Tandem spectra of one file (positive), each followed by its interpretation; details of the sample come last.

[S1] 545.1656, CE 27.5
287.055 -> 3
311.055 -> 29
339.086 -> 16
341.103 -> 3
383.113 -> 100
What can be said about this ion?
Composition C27H29O12+; not identified further. Confidence 0.99.
Peak formulas, by exact mass: 311.055: C17H11O6+; 339.086: C19H15O6+; 383.113: C21H19O7+ loss of C6H10O5

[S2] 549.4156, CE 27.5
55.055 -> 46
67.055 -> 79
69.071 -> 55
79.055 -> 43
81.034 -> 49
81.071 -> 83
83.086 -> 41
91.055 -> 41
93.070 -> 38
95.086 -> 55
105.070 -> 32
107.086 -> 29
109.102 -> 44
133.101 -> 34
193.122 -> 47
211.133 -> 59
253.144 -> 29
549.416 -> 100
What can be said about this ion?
Composition C33H57O6+; not identified further. Class: Glycerolipids. Confidence 0.98.
Peak formulas, by exact mass: 55.055: C4H7+; 67.055: C5H7+; 69.071: C5H9+; 79.055: C6H7+; 81.034: C5H5O+; 81.071: C6H9+; 83.086: C6H11+; 91.055: C7H7+; 93.070: C7H9+; 95.086: C7H11+; 105.070: C8H9+; 107.086: C8H11+; 109.102: C8H13+; 133.101: C10H13+; 193.122: C12H17O2+; 211.133: C12H19O3+; 253.144: C14H21O4+; 549.416: precursor

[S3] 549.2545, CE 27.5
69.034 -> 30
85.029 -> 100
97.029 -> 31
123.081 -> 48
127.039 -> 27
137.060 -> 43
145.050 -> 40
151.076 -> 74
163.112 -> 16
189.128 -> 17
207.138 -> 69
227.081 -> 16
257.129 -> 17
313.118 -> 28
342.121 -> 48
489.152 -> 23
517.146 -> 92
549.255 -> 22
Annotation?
Composition C25H41O13+; not identified further. Confidence 1.00.
Peak formulas, by exact mass: 69.034: C4H5O+; 85.029: C4H5O2+; 97.029: C5H5O2+; 123.081: C8H11O+; 127.039: C6H7O3+; 137.060: C8H9O2+; 145.050: C6H9O4+; 151.076: C9H11O2+; 163.112: C11H15O+; 189.128: C13H17O+; 207.138: C13H19O2+; 549.255: precursor

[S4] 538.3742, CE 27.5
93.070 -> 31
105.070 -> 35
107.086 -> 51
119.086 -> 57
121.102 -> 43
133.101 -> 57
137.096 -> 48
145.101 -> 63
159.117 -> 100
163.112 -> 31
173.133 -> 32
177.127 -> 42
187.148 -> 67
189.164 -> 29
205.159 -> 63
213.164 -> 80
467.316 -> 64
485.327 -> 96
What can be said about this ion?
Best ion formula, uncertain: C30H52NO7+. Confidence 0.83.
Peak formulas, by exact mass: 93.070: C7H9+; 105.070: C8H9+; 107.086: C8H11+; 119.086: C9H11+; 121.102: C9H13+; 133.101: C10H13+; 137.096: C9H13O+; 145.101: C11H13+; 159.117: C12H15+; 163.112: C11H15O+; 173.133: C13H17+; 177.127: C12H17O+; 187.148: C14H19+; 189.164: C14H21+; 205.159: C14H21O+; 213.164: C16H21+; 467.316: C30H43O4+ loss of H9NO3; 485.327: C30H45O5+ loss of 2 H2O + NH3

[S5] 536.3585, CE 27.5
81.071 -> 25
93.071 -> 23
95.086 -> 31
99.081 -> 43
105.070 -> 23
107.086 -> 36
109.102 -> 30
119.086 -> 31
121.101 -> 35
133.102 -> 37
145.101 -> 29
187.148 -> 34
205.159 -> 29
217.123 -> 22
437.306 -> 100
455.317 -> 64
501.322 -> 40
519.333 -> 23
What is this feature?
Composition C30H50NO7+; not identified further. Confidence 0.99.
Peak formulas, by exact mass: 81.071: C6H9+; 93.071: C7H9+; 95.086: C7H11+; 99.081: C6H11O+; 105.070: C8H9+; 107.086: C8H11+; 109.102: C8H13+; 119.086: C9H11+; 121.101: C9H13+; 133.102: C10H13+; 145.101: C11H13+; 187.148: C14H19+; 205.159: C14H21O+; 217.123: C14H17O2+; 437.306: C29H41O3+ loss of CH9NO4; 455.317: C29H43O4+ loss of CH7NO3; 501.322: C30H45O6+ loss of H2O + NH3; 519.333: C30H47O7+ loss of NH3

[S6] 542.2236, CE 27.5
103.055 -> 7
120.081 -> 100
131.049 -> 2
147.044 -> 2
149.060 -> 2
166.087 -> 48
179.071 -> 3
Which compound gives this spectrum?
Best ion formula, uncertain: C25H36NO12+. Confidence 0.63.
Peak formulas, by exact mass: 103.055: C8H7+; 120.081: C8H10N+; 166.087: C9H12NO2+

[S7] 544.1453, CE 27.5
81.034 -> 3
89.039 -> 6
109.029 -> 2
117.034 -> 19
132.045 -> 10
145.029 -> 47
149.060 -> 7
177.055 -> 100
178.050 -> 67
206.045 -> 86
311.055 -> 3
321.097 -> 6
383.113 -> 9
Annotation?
C26H26NO12+; most likely C26H25NO12 as [M+H]+. No structure assigned. Confidence 0.99.
Peak formulas, by exact mass: 89.039: C7H5+; 117.034: C8H5O+; 132.045: C8H6NO+; 145.029: C9H5O2+; 149.060: C9H9O2+; 177.055: C10H9O3+; 178.050: C9H8NO3+; 206.045: C10H8NO4+; 321.097: C16H17O7+; 383.113: C21H19O7+ loss of C5H7NO5

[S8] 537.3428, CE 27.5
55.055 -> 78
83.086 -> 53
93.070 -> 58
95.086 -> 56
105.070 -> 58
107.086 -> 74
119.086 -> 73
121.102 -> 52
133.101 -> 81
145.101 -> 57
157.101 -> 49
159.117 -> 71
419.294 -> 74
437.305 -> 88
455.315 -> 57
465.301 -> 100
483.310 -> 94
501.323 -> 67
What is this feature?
Level 3: related to the [M+H]+ ion of Platicodigenin, CC1(C)CCC2(C(=O)O)C(O)CC3(C)C(=CCC4C5(C)CC(O)C(O)C(CO)(CO)C5CCC43C)C2C1, with +O (+15.9949 Da). 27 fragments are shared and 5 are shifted. So [M+H]+ of C30H48O8. The formula is firmer than the structure.
Peak formulas, by exact mass: 55.055: C4H7+; 93.070: C7H9+; 95.086: C7H11+; 105.070: C8H9+; 107.086: C8H11+; 119.086: C9H11+; 121.102: C9H13+; 133.101: C10H13+; 145.101: C11H13+; 157.101: C12H13+; 159.117: C12H15+; 437.305: C29H41O3+ loss of CH8O5; 455.315: C29H43O4+ loss of CH6O4; 465.301: C30H41O4+ loss of H8O4; 483.310: C30H43O5+ loss of 3 H2O; 501.323: C30H45O6+ loss of 2 H2O

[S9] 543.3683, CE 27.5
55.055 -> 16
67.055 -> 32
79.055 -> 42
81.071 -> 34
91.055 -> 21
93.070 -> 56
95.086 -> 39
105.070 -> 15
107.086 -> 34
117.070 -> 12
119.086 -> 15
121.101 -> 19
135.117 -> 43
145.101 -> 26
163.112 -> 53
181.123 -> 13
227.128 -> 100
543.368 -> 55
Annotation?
Composition C33H51O6+; not identified further. Confidence 0.94.
Peak formulas, by exact mass: 55.055: C4H7+; 67.055: C5H7+; 79.055: C6H7+; 81.071: C6H9+; 91.055: C7H7+; 93.070: C7H9+; 95.086: C7H11+; 105.070: C8H9+; 107.086: C8H11+; 117.070: C9H9+; 119.086: C9H11+; 121.101: C9H13+; 135.117: C10H15+; 145.101: C11H13+; 163.112: C11H15O+; 181.123: C11H17O2+; 227.128: C12H19O4+; 543.368: precursor

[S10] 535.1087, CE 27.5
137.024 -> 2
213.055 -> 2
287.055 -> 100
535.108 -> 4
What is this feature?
Composition C24H23O14+; not identified further. Confidence 0.99.
Peak formulas, by exact mass: 287.055: C15H11O6+; 535.108: precursor
Possible structures (probability): O=C(O)CC(=O)OCC1OC(Oc2cc3c(O)cc(O)cc3[o+]c2-c2ccc(O)c(O)c2)C(O)C(O)C1O as [M]+ (25%); Luteolin 7-O-(6''-malonylglucoside), O=C(O)CC(=O)OCC1OC(Oc2cc(O)c3c(=O)cc(-c4ccc(O)c(O)c4)oc3c2)C(O)C(O)C1O as [M+H]+ (7%); something else (68%)

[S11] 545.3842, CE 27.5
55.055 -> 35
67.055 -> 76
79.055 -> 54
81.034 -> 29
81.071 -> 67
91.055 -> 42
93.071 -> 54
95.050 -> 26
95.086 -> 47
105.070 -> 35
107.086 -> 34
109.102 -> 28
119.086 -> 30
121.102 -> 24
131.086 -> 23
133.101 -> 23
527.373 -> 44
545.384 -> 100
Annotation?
Composition C33H53O6+; not identified further. Confidence 0.94.
Peak formulas, by exact mass: 55.055: C4H7+; 67.055: C5H7+; 79.055: C6H7+; 81.034: C5H5O+; 81.071: C6H9+; 91.055: C7H7+; 93.071: C7H9+; 95.050: C6H7O+; 95.086: C7H11+; 105.070: C8H9+; 107.086: C8H11+; 109.102: C8H13+; 119.086: C9H11+; 121.102: C9H13+; 131.086: C10H11+; 133.101: C10H13+; 527.373: C33H51O5+ loss of H2O; 545.384: precursor

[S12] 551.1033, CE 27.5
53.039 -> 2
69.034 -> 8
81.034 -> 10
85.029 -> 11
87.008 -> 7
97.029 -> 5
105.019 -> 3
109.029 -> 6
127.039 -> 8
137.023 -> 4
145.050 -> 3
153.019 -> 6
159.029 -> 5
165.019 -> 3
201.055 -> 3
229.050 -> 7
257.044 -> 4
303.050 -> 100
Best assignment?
Putatively Quercetin 3-O-malonylglucoside (C24H22O15, [M+H]+): O=C(O)CC(=O)OCC1OC(Oc2c(-c3ccc(O)c(O)c3)oc3cc(O)cc(O)c3c2=O)C(O)C(O)C1O Stereochemistry is not determined.
Peak formulas, by exact mass: 53.039: C4H5+; 69.034: C4H5O+; 81.034: C5H5O+; 85.029: C4H5O2+; 87.008: C3H3O3+; 97.029: C5H5O2+; 105.019: C3H5O4+; 109.029: C6H5O2+; 127.039: C6H7O3+; 137.023: C7H5O3+; 145.050: C6H9O4+; 153.019: C7H5O4+; 159.029: C6H7O5+; 165.019: C8H5O4+; 201.055: C12H9O3+; 229.050: C13H9O4+; 257.044: C14H9O5+; 303.050: C15H11O7+

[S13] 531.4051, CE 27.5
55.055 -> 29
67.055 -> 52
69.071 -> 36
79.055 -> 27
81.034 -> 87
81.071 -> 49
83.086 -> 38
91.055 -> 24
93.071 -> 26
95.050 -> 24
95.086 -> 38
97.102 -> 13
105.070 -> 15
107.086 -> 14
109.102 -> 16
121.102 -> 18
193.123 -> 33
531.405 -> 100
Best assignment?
Composition C33H55O5+; not identified further. Confidence 0.99.
Peak formulas, by exact mass: 55.055: C4H7+; 67.055: C5H7+; 69.071: C5H9+; 79.055: C6H7+; 81.034: C5H5O+; 81.071: C6H9+; 83.086: C6H11+; 91.055: C7H7+; 93.071: C7H9+; 95.050: C6H7O+; 95.086: C7H11+; 97.102: C7H13+; 105.070: C8H9+; 107.086: C8H11+; 109.102: C8H13+; 121.102: C9H13+; 193.123: C12H17O2+; 531.405: precursor

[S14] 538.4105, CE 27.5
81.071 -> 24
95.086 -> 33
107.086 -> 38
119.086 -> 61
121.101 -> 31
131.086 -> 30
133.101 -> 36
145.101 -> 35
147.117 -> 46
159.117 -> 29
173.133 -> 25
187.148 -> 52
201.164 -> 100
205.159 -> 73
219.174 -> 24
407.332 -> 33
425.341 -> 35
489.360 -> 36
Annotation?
C31H56NO6+; most likely C31H52O6 as [M+NH4]+. No structure assigned. Confidence 0.99.
Peak formulas, by exact mass: 81.071: C6H9+; 95.086: C7H11+; 107.086: C8H11+; 119.086: C9H11+; 121.101: C9H13+; 131.086: C10H11+; 133.101: C10H13+; 145.101: C11H13+; 147.117: C11H15+; 159.117: C12H15+; 173.133: C13H17+; 187.148: C14H19+; 201.164: C15H21+; 205.159: C14H21O+; 219.174: C15H23O+; 407.332: C29H43O+ loss of C2H13NO5; 489.360: C30H49O5+ loss of CH7NO

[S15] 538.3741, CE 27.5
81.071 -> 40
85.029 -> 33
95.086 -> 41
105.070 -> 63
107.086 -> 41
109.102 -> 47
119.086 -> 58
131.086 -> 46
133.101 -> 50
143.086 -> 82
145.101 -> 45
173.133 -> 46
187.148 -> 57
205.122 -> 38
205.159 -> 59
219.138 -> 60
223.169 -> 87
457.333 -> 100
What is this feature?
Composition C30H52NO7+; not identified further. Confidence 1.00.
Peak formulas, by exact mass: 81.071: C6H9+; 85.029: C4H5O2+; 95.086: C7H11+; 105.070: C8H9+; 107.086: C8H11+; 109.102: C8H13+; 119.086: C9H11+; 131.086: C10H11+; 133.101: C10H13+; 143.086: C11H11+; 145.101: C11H13+; 173.133: C13H17+; 187.148: C14H19+; 205.122: C13H17O2+; 205.159: C14H21O+; 219.138: C14H19O2+; 223.169: C14H23O2+; 457.333: C29H45O4+ loss of CH7NO3

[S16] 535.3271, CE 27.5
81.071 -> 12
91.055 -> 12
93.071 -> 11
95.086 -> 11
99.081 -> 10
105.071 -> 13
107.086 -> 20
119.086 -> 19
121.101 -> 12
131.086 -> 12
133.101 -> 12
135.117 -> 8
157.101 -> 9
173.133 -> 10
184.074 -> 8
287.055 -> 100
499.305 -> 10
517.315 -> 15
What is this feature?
Composition C30H47O8+; not identified further. Confidence 0.98.
Peak formulas, by exact mass: 81.071: C6H9+; 91.055: C7H7+; 93.071: C7H9+; 95.086: C7H11+; 99.081: C6H11O+; 105.071: C8H9+; 107.086: C8H11+; 119.086: C9H11+; 121.101: C9H13+; 131.086: C10H11+; 133.101: C10H13+; 135.117: C10H15+; 157.101: C12H13+; 173.133: C13H17+; 287.055: C15H11O6+; 499.305: C30H43O6+ loss of 2 H2O; 517.315: C30H45O7+ loss of H2O

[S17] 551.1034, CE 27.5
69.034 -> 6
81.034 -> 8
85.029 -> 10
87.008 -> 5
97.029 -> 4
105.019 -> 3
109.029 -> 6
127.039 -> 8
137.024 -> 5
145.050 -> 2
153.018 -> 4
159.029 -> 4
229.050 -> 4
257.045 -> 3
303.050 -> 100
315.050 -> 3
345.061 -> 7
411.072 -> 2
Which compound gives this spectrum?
[M+H]+ of Quercetin 3-O-malonylglucoside (C24H22O15); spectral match. O=C(O)CC(=O)OCC1OC(Oc2c(-c3ccc(O)c(O)c3)oc3cc(O)cc(O)c3c2=O)C(O)C(O)C1O Isomers are not excluded. Belongs to Flavonoids.
Peak formulas, by exact mass: 69.034: C4H5O+; 81.034: C5H5O+; 85.029: C4H5O2+; 87.008: C3H3O3+; 97.029: C5H5O2+; 105.019: C3H5O4+; 109.029: C6H5O2+; 127.039: C6H7O3+; 137.024: C7H5O3+; 145.050: C6H9O4+; 153.018: C7H5O4+; 159.029: C6H7O5+; 229.050: C13H9O4+; 257.045: C14H9O5+; 303.050: C15H11O7+

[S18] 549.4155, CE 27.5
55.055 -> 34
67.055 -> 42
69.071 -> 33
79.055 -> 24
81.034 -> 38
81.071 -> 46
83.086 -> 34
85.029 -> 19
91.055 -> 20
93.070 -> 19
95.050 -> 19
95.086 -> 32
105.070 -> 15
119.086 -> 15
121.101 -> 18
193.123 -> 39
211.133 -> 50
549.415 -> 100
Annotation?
Composition C33H57O6+; not identified further. Class: Glycerolipids. Confidence 0.98.
Peak formulas, by exact mass: 55.055: C4H7+; 67.055: C5H7+; 69.071: C5H9+; 79.055: C6H7+; 81.034: C5H5O+; 81.071: C6H9+; 83.086: C6H11+; 85.029: C4H5O2+; 91.055: C7H7+; 93.070: C7H9+; 95.050: C6H7O+; 95.086: C7H11+; 105.070: C8H9+; 119.086: C9H11+; 121.101: C9H13+; 193.123: C12H17O2+; 211.133: C12H19O3+; 549.415: precursor

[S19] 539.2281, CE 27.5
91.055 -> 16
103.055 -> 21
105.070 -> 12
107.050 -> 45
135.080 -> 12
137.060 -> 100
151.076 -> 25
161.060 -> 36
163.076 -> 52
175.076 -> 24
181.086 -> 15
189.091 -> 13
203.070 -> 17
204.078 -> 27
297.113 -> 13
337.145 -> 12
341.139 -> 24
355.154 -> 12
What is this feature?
Composition C30H35O9+; not identified further. Confidence 0.99.
Peak formulas, by exact mass: 91.055: C7H7+; 103.055: C8H7+; 105.070: C8H9+; 107.050: C7H7O+; 135.080: C9H11O+; 137.060: C8H9O2+; 151.076: C9H11O2+; 161.060: C10H9O2+; 163.076: C10H11O2+; 175.076: C11H11O2+; 181.086: C10H13O3+; 189.091: C12H13O2+; 203.070: C12H11O3+; 204.078: C12H12O3+•; 297.113: C18H17O4+; 337.145: C21H21O4+; 341.139: C20H21O5+ loss of C10H14O4; 355.154: C21H23O5+ loss of C9H12O4

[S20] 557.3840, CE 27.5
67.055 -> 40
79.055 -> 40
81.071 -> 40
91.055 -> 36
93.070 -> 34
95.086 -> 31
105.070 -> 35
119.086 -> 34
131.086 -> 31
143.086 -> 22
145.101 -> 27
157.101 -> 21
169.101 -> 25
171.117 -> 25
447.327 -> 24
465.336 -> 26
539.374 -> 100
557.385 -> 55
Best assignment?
Composition C34H53O6+; not identified further. Confidence 1.00.
Peak formulas, by exact mass: 67.055: C5H7+; 79.055: C6H7+; 81.071: C6H9+; 91.055: C7H7+; 93.070: C7H9+; 95.086: C7H11+; 105.070: C8H9+; 119.086: C9H11+; 131.086: C10H11+; 143.086: C11H11+; 145.101: C11H13+; 157.101: C12H13+; 169.101: C13H13+; 171.117: C13H15+; 447.327: C31H43O2+ loss of C3H10O4; 465.336: C31H45O3+ loss of C3H8O3; 539.374: C34H51O5+ loss of H2O; 557.385: precursor

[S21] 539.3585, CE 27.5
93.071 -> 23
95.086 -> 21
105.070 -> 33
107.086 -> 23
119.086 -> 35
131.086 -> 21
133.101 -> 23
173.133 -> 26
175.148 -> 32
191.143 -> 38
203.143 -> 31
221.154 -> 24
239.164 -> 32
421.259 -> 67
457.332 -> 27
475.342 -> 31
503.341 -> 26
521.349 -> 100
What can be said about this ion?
Best ion formula, uncertain: C30H51O8+. Confidence 0.80.
Peak formulas, by exact mass: 93.071: C7H9+; 95.086: C7H11+; 105.070: C8H9+; 107.086: C8H11+; 119.086: C9H11+; 131.086: C10H11+; 133.101: C10H13+; 173.133: C13H17+; 175.148: C13H19+; 191.143: C13H19O+; 203.143: C14H19O+; 221.154: C14H21O2+; 239.164: C14H23O3+; 421.259: C24H37O6+ loss of C6H14O2; 457.332: C29H45O4+ loss of CH6O4; 475.342: C29H47O5+ loss of CH2O2 + H2O; 521.349: C30H49O7+ loss of H2O

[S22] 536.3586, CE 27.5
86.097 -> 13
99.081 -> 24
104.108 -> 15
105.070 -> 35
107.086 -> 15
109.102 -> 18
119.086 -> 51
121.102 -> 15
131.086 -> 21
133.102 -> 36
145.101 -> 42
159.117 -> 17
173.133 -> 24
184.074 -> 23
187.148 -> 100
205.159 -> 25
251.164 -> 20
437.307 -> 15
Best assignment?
C30H50NO7+; most likely C30H46O7 as [M+NH4]+. No structure assigned. Confidence 0.97.
Peak formulas, by exact mass: 99.081: C6H11O+; 105.070: C8H9+; 107.086: C8H11+; 109.102: C8H13+; 119.086: C9H11+; 121.102: C9H13+; 131.086: C10H11+; 133.102: C10H13+; 145.101: C11H13+; 159.117: C12H15+; 173.133: C13H17+; 184.074: C9H12O4+•; 187.148: C14H19+; 205.159: C14H21O+; 437.307: C29H41O3+ loss of CH9NO4

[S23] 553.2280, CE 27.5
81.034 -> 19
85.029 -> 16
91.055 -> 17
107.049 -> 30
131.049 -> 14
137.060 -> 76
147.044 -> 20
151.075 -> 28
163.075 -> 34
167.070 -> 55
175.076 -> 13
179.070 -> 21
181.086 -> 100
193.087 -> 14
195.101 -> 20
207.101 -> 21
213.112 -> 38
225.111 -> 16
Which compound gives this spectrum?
Composition C27H37O12+; not identified further. Confidence 1.00.
Peak formulas, by exact mass: 81.034: C5H5O+; 85.029: C4H5O2+; 91.055: C7H7+; 107.049: C7H7O+; 131.049: C9H7O+; 137.060: C8H9O2+; 147.044: C9H7O2+; 151.075: C9H11O2+; 163.075: C10H11O2+; 167.070: C9H11O3+; 175.076: C11H11O2+; 179.070: C10H11O3+; 181.086: C10H13O3+; 193.087: C11H13O3+; 195.101: C11H15O3+; 207.101: C12H15O3+; 213.112: C11H17O4+

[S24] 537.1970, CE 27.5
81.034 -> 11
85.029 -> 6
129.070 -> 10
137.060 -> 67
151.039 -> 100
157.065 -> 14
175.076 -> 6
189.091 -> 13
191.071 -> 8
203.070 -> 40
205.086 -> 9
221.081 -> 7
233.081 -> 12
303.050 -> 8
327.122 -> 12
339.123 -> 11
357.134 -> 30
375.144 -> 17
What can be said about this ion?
Composition C26H33O12+; not identified further. Class: Lignan glycosides. Confidence 1.00.
Peak formulas, by exact mass: 81.034: C5H5O+; 85.029: C4H5O2+; 129.070: C10H9+; 137.060: C8H9O2+; 151.039: C8H7O3+; 157.065: C11H9O+; 175.076: C11H11O2+; 189.091: C12H13O2+; 191.071: C11H11O3+; 203.070: C12H11O3+; 205.086: C12H13O3+; 221.081: C12H13O4+; 233.081: C13H13O4+; 303.050: C15H11O7+; 327.122: C19H19O5+; 339.123: C20H19O5+ loss of C6H14O7; 357.134: C20H21O6+ loss of C6H12O6; 375.144: C20H23O7+ loss of C6H10O5

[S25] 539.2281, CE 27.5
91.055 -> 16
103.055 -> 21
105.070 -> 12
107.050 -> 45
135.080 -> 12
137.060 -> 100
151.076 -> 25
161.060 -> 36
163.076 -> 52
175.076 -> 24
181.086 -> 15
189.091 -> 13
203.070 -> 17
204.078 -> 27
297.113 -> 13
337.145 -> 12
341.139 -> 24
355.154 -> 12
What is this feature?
Composition C30H35O9+; not identified further. Confidence 0.99.
Peak formulas, by exact mass: 91.055: C7H7+; 103.055: C8H7+; 105.070: C8H9+; 107.050: C7H7O+; 135.080: C9H11O+; 137.060: C8H9O2+; 151.076: C9H11O2+; 161.060: C10H9O2+; 163.076: C10H11O2+; 175.076: C11H11O2+; 181.086: C10H13O3+; 189.091: C12H13O2+; 203.070: C12H11O3+; 204.078: C12H12O3+•; 297.113: C18H17O4+; 337.145: C21H21O4+; 341.139: C20H21O5+ loss of C10H14O4; 355.154: C21H23O5+ loss of C9H12O4

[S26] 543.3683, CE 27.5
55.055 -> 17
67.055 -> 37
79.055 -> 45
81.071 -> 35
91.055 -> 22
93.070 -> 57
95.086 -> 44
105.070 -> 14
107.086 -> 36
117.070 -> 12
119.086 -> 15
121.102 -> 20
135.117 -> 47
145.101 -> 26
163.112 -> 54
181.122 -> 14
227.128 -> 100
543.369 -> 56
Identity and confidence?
Composition C33H51O6+; not identified further. Confidence 0.94.
Peak formulas, by exact mass: 55.055: C4H7+; 67.055: C5H7+; 79.055: C6H7+; 81.071: C6H9+; 91.055: C7H7+; 93.070: C7H9+; 95.086: C7H11+; 105.070: C8H9+; 107.086: C8H11+; 117.070: C9H9+; 119.086: C9H11+; 121.102: C9H13+; 135.117: C10H15+; 145.101: C11H13+; 163.112: C11H15O+; 181.122: C11H17O2+; 227.128: C12H19O4+; 543.369: precursor

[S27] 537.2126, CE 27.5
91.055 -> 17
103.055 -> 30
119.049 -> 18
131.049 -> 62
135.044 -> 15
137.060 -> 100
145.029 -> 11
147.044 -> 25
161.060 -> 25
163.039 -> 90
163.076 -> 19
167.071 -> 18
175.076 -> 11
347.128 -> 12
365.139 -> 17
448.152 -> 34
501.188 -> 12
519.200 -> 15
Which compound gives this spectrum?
Composition C30H33O9+; not identified further. Confidence 0.96.
Peak formulas, by exact mass: 91.055: C7H7+; 103.055: C8H7+; 119.049: C8H7O+; 131.049: C9H7O+; 135.044: C8H7O2+; 137.060: C8H9O2+; 145.029: C9H5O2+; 147.044: C9H7O2+; 161.060: C10H9O2+; 163.039: C9H7O3+; 163.076: C10H11O2+; 167.071: C9H11O3+; 175.076: C11H11O2+; 347.128: C22H19O4+ loss of C8H14O5; 365.139: C22H21O5+ loss of C8H12O4; 448.152: C26H24O7+•

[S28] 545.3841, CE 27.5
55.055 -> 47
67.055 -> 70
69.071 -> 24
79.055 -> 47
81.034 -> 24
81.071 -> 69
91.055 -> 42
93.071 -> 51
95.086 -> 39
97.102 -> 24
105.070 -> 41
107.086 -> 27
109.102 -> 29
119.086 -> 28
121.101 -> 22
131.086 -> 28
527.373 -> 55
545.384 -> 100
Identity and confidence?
Composition C33H53O6+; not identified further. Confidence 0.94.
Peak formulas, by exact mass: 55.055: C4H7+; 67.055: C5H7+; 69.071: C5H9+; 79.055: C6H7+; 81.034: C5H5O+; 81.071: C6H9+; 91.055: C7H7+; 93.071: C7H9+; 95.086: C7H11+; 97.102: C7H13+; 105.070: C8H9+; 107.086: C8H11+; 109.102: C8H13+; 119.086: C9H11+; 121.101: C9H13+; 131.086: C10H11+; 527.373: C33H51O5+ loss of H2O; 545.384: precursor

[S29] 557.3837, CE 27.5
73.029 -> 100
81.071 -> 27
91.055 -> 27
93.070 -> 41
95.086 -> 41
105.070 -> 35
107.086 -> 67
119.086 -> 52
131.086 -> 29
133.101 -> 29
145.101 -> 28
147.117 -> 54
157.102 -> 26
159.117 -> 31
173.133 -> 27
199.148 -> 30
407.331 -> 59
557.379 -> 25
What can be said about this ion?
Composition C34H53O6+; not identified further. Confidence 0.99.
Peak formulas, by exact mass: 73.029: C3H5O2+; 81.071: C6H9+; 91.055: C7H7+; 93.070: C7H9+; 95.086: C7H11+; 105.070: C8H9+; 107.086: C8H11+; 119.086: C9H11+; 131.086: C10H11+; 133.101: C10H13+; 145.101: C11H13+; 147.117: C11H15+; 157.102: C12H13+; 159.117: C12H15+; 173.133: C13H17+; 199.148: C15H19+; 407.331: C29H43O+ loss of C5H10O5; 557.379: precursor

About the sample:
Study organism: Rosa multiflora
Mass spectrometer: Q Exactive
Study: Reference metabolome of Rosa multiflora, several tissues, redundant spectra removed
